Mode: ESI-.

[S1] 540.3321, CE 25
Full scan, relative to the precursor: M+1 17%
(480.3088,100) C23H47NO7P- loss of C2H4O2
(255.2328,87) C16H31O2-
(187.0984,40) C9H15O4-
(103.9773,38)
(117.1256,38)
Interpretation: Lipid: LPC 16:0 (C24H50NO7P, [M+HCOO]-). The spectrum gives chain length, not branching or attachment site. Retention time: 2.0 min.

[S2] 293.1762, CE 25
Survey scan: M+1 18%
(236.1058,100) C13H16O4-•
(221.1539,90) C14H21O2- loss of C3H4O2
(293.1766,34) C17H25O4- precursor
(193.1603,13) C13H21O- loss of C4H4O3
(251.8343,12)
(93.8879,11)
(83.1136,10)
Interpretation: Ion C17H25O4-, likely [M-H]- of C17H26O4; structure open. Retention time: 2.0 min.
Possible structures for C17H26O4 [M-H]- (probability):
- 0.36 CC(C)(C)C1=CC(O)(CCC(=O)O)C=C(C(C)(C)C)C1=O
- 0.04 CCOC(=O)C1=CC(O)(C(C)(C)C)C(=O)C(C(C)(C)C)=C1
- 0.04 (3,5-ditert-butyl-4-hydroxyphenyl) 3-hydroxypropanoate, CC(C)(C)c1cc(OC(=O)CCO)cc(C(C)(C)C)c1O
- 0.56 not listed

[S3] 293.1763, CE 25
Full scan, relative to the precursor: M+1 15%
(236.1048,100) C13H16O4-•
(221.1542,90) C14H21O2- loss of C3H4O2
(293.1777,19) C17H25O4- precursor
(220.1460,18) C14H20O2-•
Interpretation: Ion C17H25O4-, likely [M-H]- of C17H26O4; structure open. Retention time: 2.2 min.
Possible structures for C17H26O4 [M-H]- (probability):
- 0.37 CC(C)(C)C1=CC(O)(CCC(=O)O)C=C(C(C)(C)C)C1=O
- 0.04 CCOC(=O)C1=CC(O)(C(C)(C)C)C(=O)C(C(C)(C)C)=C1
- 0.04 (3,5-ditert-butyl-4-hydroxyphenyl) 3-hydroxypropanoate, CC(C)(C)c1cc(OC(=O)CCO)cc(C(C)(C)C)c1O
- 0.55 not listed

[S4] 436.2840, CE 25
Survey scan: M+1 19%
(436.2831,100) C21H43NO6P- precursor
(196.0375,22) C5H11NO5P-
(140.0105,9)
(78.9571,9)
(239.2380,9) C16H31O- loss of C5H12NO5P
(316.3056,5)
(234.2002,4)
Interpretation: The ion is C21H43NO6P-. Class: Glycerophospholipids. Retention time: 2.2 min.

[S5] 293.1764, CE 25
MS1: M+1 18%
(236.1058,100) C13H16O4-•
(221.1542,81) C14H21O2- loss of C3H4O2
(293.1772,25) C17H25O4- precursor
(220.1473,14) C14H20O2-•
(154.1784,12)
(239.2113,10)
(105.1049,10)
Interpretation: Ion C17H25O4-, likely [M-H]- of C17H26O4; structure open. Retention time: 2.3 min.
Possible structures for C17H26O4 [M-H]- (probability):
- 0.36 CC(C)(C)C1=CC(O)(CCC(=O)O)C=C(C(C)(C)C)C1=O
- 0.04 CCOC(=O)C1=CC(O)(C(C)(C)C)C(=O)C(C(C)(C)C)=C1
- 0.04 (3,5-ditert-butyl-4-hydroxyphenyl) 3-hydroxypropanoate, CC(C)(C)c1cc(OC(=O)CCO)cc(C(C)(C)C)c1O
- 0.56 not listed

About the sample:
Organism: Homo sapiens
MS platform: Thermo Q Exactive Orbitrap
Run details: blank or medium control
Strain: RCC4
Medium: DMEM with 10% fetal bovine serum
Genotype: control shRNA (shNC)
Extract: methanol-chloroform lipid extraction
Material: renal cancer cells
Method: negative ion mode
Dataset: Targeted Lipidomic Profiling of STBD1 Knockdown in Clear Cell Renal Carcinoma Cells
